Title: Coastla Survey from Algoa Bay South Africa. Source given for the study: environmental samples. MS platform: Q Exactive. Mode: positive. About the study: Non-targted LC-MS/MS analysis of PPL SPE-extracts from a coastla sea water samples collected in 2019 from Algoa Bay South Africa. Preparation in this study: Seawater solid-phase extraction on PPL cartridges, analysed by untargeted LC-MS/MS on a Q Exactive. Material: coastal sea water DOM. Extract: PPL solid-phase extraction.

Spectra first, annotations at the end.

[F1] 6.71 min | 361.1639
361.1634 100 C20H25O6+ precursor
343.1536 60 C20H23O5+ (loss of H2O)
315.1589 43 C19H23O4+ (loss of CH2O2)
297.1485 36 C19H21O3+ (loss of CH2O2 + H2O)
325.1432 25 C20H21O4+ (loss of 2 H2O)
269.1535 24 C18H21O2+ (loss of C2H4O4)
255.1377 22 C17H19O2+
343.1913 20
297.1845 17
227.1425 15 C16H19O+
173.0963 15 C12H13O+
213.1267 15
279.1378 15 C19H19O2+ (loss of CH6O4)
135.0806 14
301.1435 14 C18H21O4+ (loss of C2H4O2)
343.1163 13
107.0856 13 C8H11+
157.1006 13 C12H13+
[F2] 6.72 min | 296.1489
279.1226 100 C15H19O5+ (loss of NH3)
189.1273 58
261.1119 47 C15H17O4+ (loss of H2O + NH3)
215.1066 36 C14H15O2+ (loss of CH7NO3)
233.1171 25 C14H17O3+ (loss of CH5NO2)
159.1167 21 C12H15+
171.1167 17
187.1117 15 C13H15O+
243.1014 13 C15H15O3+ (loss of 2 H2O + NH3)
199.1107 7
173.0961 5 C12H13O+
197.0956 4 C14H13O+ (loss of CH9NO4)
156.0935 4
160.1079 4
174.1037 3
147.0803 3 C10H11O+
161.0959 3
145.1012 3 C11H13+
[F3] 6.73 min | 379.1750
379.1743 100 C20H27O7+ precursor
361.1642 91 C20H25O6+ (loss of H2O)
315.1593 85 C19H23O4+ (loss of CH2O2 + H2O)
343.1541 73 C20H23O5+ (loss of 2 H2O)
255.1386 60 C17H19O2+
333.1704 55 C19H25O5+ (loss of CH2O2)
157.1009 51 C12H13+
159.1168 47 C12H15+
269.1541 46 C18H21O2+
297.1486 45 C19H21O3+ (loss of CH6O4)
273.1490 44 C17H21O3+
171.1164 42 C13H15+
287.1641 42 C18H23O3+ (loss of C2H4O4)
227.1423 41
107.0859 41 C8H11+
121.1015 40 C9H13+
119.0859 38 C9H11+
109.0649 36 C7H9O+
[F4] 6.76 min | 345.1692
345.1694 100 C20H25O5+ precursor
299.1644 57 C19H23O3+ (loss of CH2O2)
327.1598 49 C20H23O4+ (loss of H2O)
281.1538 31 C19H21O2+ (loss of CH2O2 + H2O)
327.1224 24
135.0806 20
309.1489 19 C20H21O3+ (loss of 2 H2O)
253.1587 17 C18H21O+ (loss of C2H4O4)
239.1423 16
299.1284 16 C18H19O4+ (loss of C2H6O)
285.1488 16 C18H21O3+ (loss of C2H4O2)
257.1523 15
271.1695 14 C18H23O2+ (loss of C2H2O3)
211.1118 12 C15H15O+
225.1283 12 C16H17O+
157.1013 12 C12H13+
239.1068 12 C16H15O2+
253.1224 12 C17H17O2+ (loss of C3H8O3)
[F5] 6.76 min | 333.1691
333.1690 100 C19H25O5+ precursor
315.1590 65 C19H23O4+ (loss of H2O)
287.1641 50 C18H23O3+ (loss of CH2O2)
231.1378 43 C15H19O2+
269.1536 41 C18H21O2+ (loss of CH2O2 + H2O)
227.1428 32 C16H19O+
315.1956 30
187.1119 29 C13H15O+
241.1584 28 C17H21O+ (loss of C2H4O4)
213.1276 28 C15H17O+
315.1228 27
297.1486 26 C19H21O3+ (loss of 2 H2O)
259.1330 24 C16H19O3+ (loss of C3H6O2)
287.1280 24 C17H19O4+ (loss of C2H6O)
161.0960 23
171.1167 23 C13H15+
107.0858 23 C8H11+
273.1484 22 C17H21O3+ (loss of C2H4O2)
[F6] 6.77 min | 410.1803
83.0497 100 C5H7O+
275.0911 49 C15H15O5+
375.1805 33
151.0754 28 C9H11O2+
257.0807 21
357.1693 18
375.1422 18
329.1746 18
229.0860 17 C14H13O3+
393.1454 16
293.1009 16
393.1992 14
347.1481 14
231.1015 13 C14H15O3+
201.0912 12 C13H13O2+
107.0859 12 C8H11+
173.0961 11 C12H13O+
347.1858 11
[F7] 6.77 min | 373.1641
373.1634 100 C21H25O6+ precursor
135.0440 55 C8H7O2+
355.1535 34 C21H23O5+ (loss of H2O)
167.0705 25 C9H11O3+
355.1909 24
309.1489 18 C20H21O3+ (loss of CH2O2 + H2O)
327.1597 17 C20H23O4+ (loss of CH2O2)
163.0751 16 C10H11O2+
327.1924 13
267.1380 12 C18H19O2+
161.0597 12 C10H9O2+
281.1544 11 C19H21O2+ (loss of C2H4O4)
285.1483 11 C18H21O3+ (loss of C3H4O3)
337.1433 11 C21H21O4+ (loss of 2 H2O)
215.1062 11 C14H15O2+
135.0802 10
131.0494 10 C9H7O+
239.1433 10 C17H19O+
[F8] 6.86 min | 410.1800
83.0497 100 C5H7O+
375.1807 25
329.1750 16
275.0909 15 C15H15O5+
393.1950 14
357.1699 13
347.1860 11
375.1423 11
347.1488 10 C19H23O6+ (loss of CH5NO2)
151.0753 9 C9H11O2+
393.1449 9
201.1279 7 C14H17O+
257.0809 6
311.1643 6
201.0911 5 C13H13O2+
283.1696 5 C19H23O2+
229.0858 5 C14H13O3+
301.1796 5 C19H25O3+
[F9] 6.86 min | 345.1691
345.1687 100 C20H25O5+ precursor
327.1589 43 C20H23O4+ (loss of H2O)
299.1639 43 C19H23O3+ (loss of CH2O2)
281.1537 21 C19H21O2+ (loss of CH2O2 + H2O)
299.1273 16 C18H19O4+ (loss of C2H6O)
271.1693 14 C18H23O2+ (loss of C2H2O3)
239.1425 14
327.1221 14
309.1483 14 C20H21O3+ (loss of 2 H2O)
253.1584 14 C18H21O+ (loss of C2H4O4)
211.1118 13 C15H15O+
285.1483 13 C18H21O3+ (loss of C2H4O2)
285.1120 11 C17H17O4+ (loss of C3H8O)
267.1378 11 C18H19O2+ (loss of C2H6O3)
225.1270 11 C16H17O+
281.1175 11 C18H17O3+ (loss of C2H8O2)
157.1009 10 C12H13+
239.1068 10 C16H15O2+
[F10] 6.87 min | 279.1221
215.1066 100 C14H15O2+ (loss of CH2O2 + H2O)
261.1125 63 C15H17O4+ (loss of H2O)
159.1167 50 C12H15+
233.1167 48 C14H17O3+ (loss of CH2O2)
243.1015 45 C15H15O3+ (loss of 2 H2O)
189.1273 41 C13H17O+ (loss of C2H2O4)
187.1116 39 C13H15O+ (loss of C2H4O4)
279.1232 27 C15H19O5+ precursor
171.1168 26 C13H15+
205.1221 24 C13H17O2+ (loss of C2H2O3)
173.0962 20 C12H13O+
143.0855 20 C11H11+
197.0961 18 C14H13O+ (loss of CH6O4)
261.1486 18
169.1008 16 C13H13+
119.0858 15 C9H11+
145.1012 14 C11H13+
156.0932 13
[F11] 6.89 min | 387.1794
387.1793 100 C22H27O6+ precursor
369.1695 26 C22H25O5+ (loss of H2O)
341.1753 17 C21H25O4+ (loss of CH2O2)
323.1644 15 C21H23O3+ (loss of CH2O2 + H2O)
369.2073 14
369.1315 13
341.1384 10 C20H21O5+ (loss of C2H6O)
107.0857 10 C8H11+
351.1582 10
173.0957 9 C12H13O+
323.1272 9
161.0957 9
133.1014 9
119.0859 8 C9H11+
327.1593 8 C20H23O4+ (loss of C2H4O2)
281.1534 8 C19H21O2+
253.1572 8
181.1224 8 C11H17O2+
[F12] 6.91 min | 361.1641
361.1634 100 C20H25O6+ precursor
343.1539 46 C20H23O5+ (loss of H2O)
315.1595 37 C19H23O4+ (loss of CH2O2)
297.1487 33 C19H21O3+ (loss of CH2O2 + H2O)
325.1432 30 C20H21O4+ (loss of 2 H2O)
343.1911 27
255.1386 24 C17H19O2+
301.1435 20 C18H21O4+ (loss of C2H4O2)
269.1538 19 C18H21O2+ (loss of C2H4O4)
297.1848 17
119.0857 16 C9H11+
83.0498 15 C5H7O+
283.1330 14 C18H19O3+ (loss of C2H6O3)
133.1012 14
315.1953 14
273.1487 14 C17H21O3+ (loss of C3H4O3)
171.1172 13 C13H15+
241.1225 13 C16H17O2+
[F13] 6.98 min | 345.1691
345.1693 100 C20H25O5+ precursor
327.1589 62 C20H23O4+ (loss of H2O)
299.1643 45 C19H23O3+ (loss of CH2O2)
281.1536 30 C19H21O2+ (loss of CH2O2 + H2O)
299.1280 27 C18H19O4+ (loss of C2H6O)
327.1222 19
285.1486 18 C18H21O3+ (loss of C2H4O2)
199.1117 18 C14H15O+
327.1955 17
253.1583 17 C18H21O+ (loss of C2H4O4)
239.1429 15 C17H19O+
309.1489 15 C20H21O3+ (loss of 2 H2O)
271.1688 13 C18H23O2+ (loss of C2H2O3)
257.1526 13
267.1378 13 C18H19O2+ (loss of C2H6O3)
281.1176 13 C18H17O3+ (loss of C2H8O2)
239.1070 13 C16H15O2+
161.0960 12
[F14] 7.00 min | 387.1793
387.1798 100 C22H27O6+ precursor
369.1695 34 C22H25O5+ (loss of H2O)
341.1747 20 C21H25O4+ (loss of CH2O2)
323.1638 19 C21H23O3+ (loss of CH2O2 + H2O)
369.1311 17
369.2077 14
135.0801 12
295.1691 12 C20H23O2+ (loss of C2H4O4)
323.2012 11
323.1266 11
281.1528 11
327.1585 10 C20H23O4+ (loss of C2H4O2)
107.0858 10 C8H11+
119.0858 10 C9H11+
133.1006 10
267.1381 10 C18H19O2+
351.1556 9
123.0804 9 C8H11O+
[F15] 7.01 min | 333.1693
333.1692 100 C19H25O5+ precursor
315.1590 73 C19H23O4+ (loss of H2O)
287.1643 50 C18H23O3+ (loss of CH2O2)
315.1956 42
269.1537 41 C18H21O2+ (loss of CH2O2 + H2O)
297.1486 34 C19H21O3+ (loss of 2 H2O)
227.1427 28 C16H19O+
273.1487 27 C17H21O3+ (loss of C2H4O2)
171.1167 26 C13H15+
297.1850 24
159.1168 23 C12H15+
157.1012 22 C12H13+
107.0858 22 C8H11+
119.0856 21 C9H11+
145.1011 21 C11H13+
255.1379 21 C17H19O2+ (loss of C2H6O3)
161.0959 21
241.1585 21 C17H21O+ (loss of C2H4O4)
[F16] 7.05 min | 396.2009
361.1642 100 C20H25O6+ (loss of H2O + NH3)
333.1690 90
379.1740 85
396.2033 66 C20H30NO7+ precursor
315.1591 63 C19H23O4+ (loss of CH7NO3)
343.1537 37 C20H23O5+ (loss of 2 H2O + NH3)
297.1483 35 C19H21O3+ (loss of CH9NO4)
378.1934 32
287.1641 32 C18H23O3+
269.1535 31 C18H21O2+
343.1907 25
350.1977 22 C19H28NO5+ (loss of CH2O2)
361.2017 22
271.1695 20 C18H23O2+
255.1380 19 C17H19O2+
289.1784 17
175.1117 17 C12H15O+
315.1950 17
[F17] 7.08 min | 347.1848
347.1844 100 C20H27O5+ precursor
329.1743 77 C20H25O4+ (loss of H2O)
301.1796 60 C19H25O3+ (loss of CH2O2)
283.1687 53 C19H23O2+ (loss of CH2O2 + H2O)
311.1639 32 C20H23O3+ (loss of 2 H2O)
301.1430 31 C18H21O4+ (loss of C2H6O)
329.1371 30
241.1585 27 C17H21O+
269.1535 22 C18H21O2+ (loss of C2H6O3)
283.1328 21 C18H19O3+ (loss of C2H8O2)
255.1747 21 C18H23O+ (loss of C2H4O4)
107.0857 20 C8H11+
255.1379 19 C17H19O2+ (loss of C3H8O3)
287.1637 19 C18H23O3+ (loss of C2H4O2)
157.1011 19 C12H13+
241.1219 18 C16H17O2+
199.0958 18
133.1011 17
[F18] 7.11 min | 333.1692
333.1690 100 C19H25O5+ precursor
315.1590 89 C19H23O4+ (loss of H2O)
287.1644 60 C18H23O3+ (loss of CH2O2)
269.1539 56 C18H21O2+ (loss of CH2O2 + H2O)
315.1956 53
273.1487 39 C17H21O3+ (loss of C2H4O2)
227.1429 32 C16H19O+
297.1486 30 C19H21O3+ (loss of 2 H2O)
171.1168 30 C13H15+
297.1848 29
241.1588 29 C17H21O+ (loss of C2H4O4)
245.1539 29 C16H21O2+ (loss of C3H4O3)
185.1324 28 C14H17+
287.2008 28
269.1897 25
145.1011 25 C11H13+
213.1275 25 C15H17O+
157.1012 25 C12H13+
[F19] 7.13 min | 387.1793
387.1786 100 C22H27O6+ precursor
369.1690 29 C22H25O5+ (loss of H2O)
341.1747 19 C21H25O4+ (loss of CH2O2)
323.1641 15 C21H23O3+ (loss of CH2O2 + H2O)
369.2069 13
351.1592 11 C22H23O4+ (loss of 2 H2O)
295.1692 10 C20H23O2+ (loss of C2H4O4)
119.0856 9 C9H11+
323.1277 9 C20H19O4+ (loss of C2H8O2)
145.1009 9 C11H13+
281.1534 9 C19H21O2+
369.1308 8
95.0860 8 C7H11+
93.0703 7 C7H9+
107.0858 7 C8H11+
327.1593 7 C20H23O4+ (loss of C2H4O2)
121.1015 7 C9H13+
135.0803 7
[F20] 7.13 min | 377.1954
377.1957 100 C21H29O6+ precursor
359.1852 98 C21H27O5+ (loss of H2O)
359.1471 73
313.1798 68 C20H25O3+ (loss of CH2O2 + H2O)
331.1902 68 C20H27O4+ (loss of CH2O2)
341.1746 67 C21H25O4+ (loss of 2 H2O)
313.1427 57
331.1536 47 C19H23O5+ (loss of C2H6O)
159.1168 45 C12H15+
295.1693 42 C20H23O2+ (loss of CH6O4)
341.1375 41
145.1014 40 C11H13+
123.0808 39 C8H11O+
271.1680 38
149.0960 38 C10H13O+
271.1342 38 C17H19O3+
107.0859 38 C8H11+
133.1015 37

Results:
F1 (361.1639): Composition C20H25O6+; not identified further.
F2 (296.1489): Level 3: related to the [M+NH4]+ ion of Ambrosic acid, C=C(C(=O)O)C1CC2(C)C(=O)CCC23OC1CC3C, with +O -H2 (+13.9793 Da). So [M+NH4]+ of C15H18O5. The formula is firmer than the structure.
F3 (379.1750): Likely formula C20H26O7 ([M+H]+, ion C20H27O7+).
F4 (345.1692): Composition C20H25O5+; not identified further. (p = 1.00)
F5 (333.1691): Composition C19H25O5+; not identified further. (p = 1.00)
F6 (410.1803): Likely formula C20H24O8 ([M+NH4]+, ion C20H28NO8+). (p = 0.99)
F7 (373.1641): Composition C21H25O6+; not identified further. (p = 0.98)
F8 (410.1800): Likely formula C20H24O8 ([M+NH4]+, ion C20H28NO8+). (p = 0.97)
F9 (345.1691): Composition C20H25O5+; not identified further.
F10 (279.1221): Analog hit: 14-Hydroxy-Parthenolide | C=C1C(=O)OC2C1CCC(CO)=CCCC1(C)OC21 | [M+H]+ | delta +13.9793 | +O -H2. Formula C15H18O5, [M+H]+. The scaffold is a hypothesis.
F11 (387.1794): Composition C22H27O6+; not identified further.
F12 (361.1641): Composition C20H25O6+; not identified further.
F13 (345.1691): Composition C20H25O5+; not identified further. (p = 1.00)
F14 (387.1793): Composition C22H27O6+; not identified further.
F15 (333.1693): Composition C19H25O5+; not identified further. (p = 1.00)
F16 (396.2009): Composition C20H30NO7+; not identified further. (p = 1.00)
F17 (347.1848): Composition C20H27O5+; not identified further.
F18 (333.1692): Composition C19H25O5+; not identified further. (p = 1.00)
F19 (387.1793): Composition C22H27O6+; not identified further.
F20 (377.1954): Likely formula C21H28O6 ([M+H]+, ion C21H29O6+).
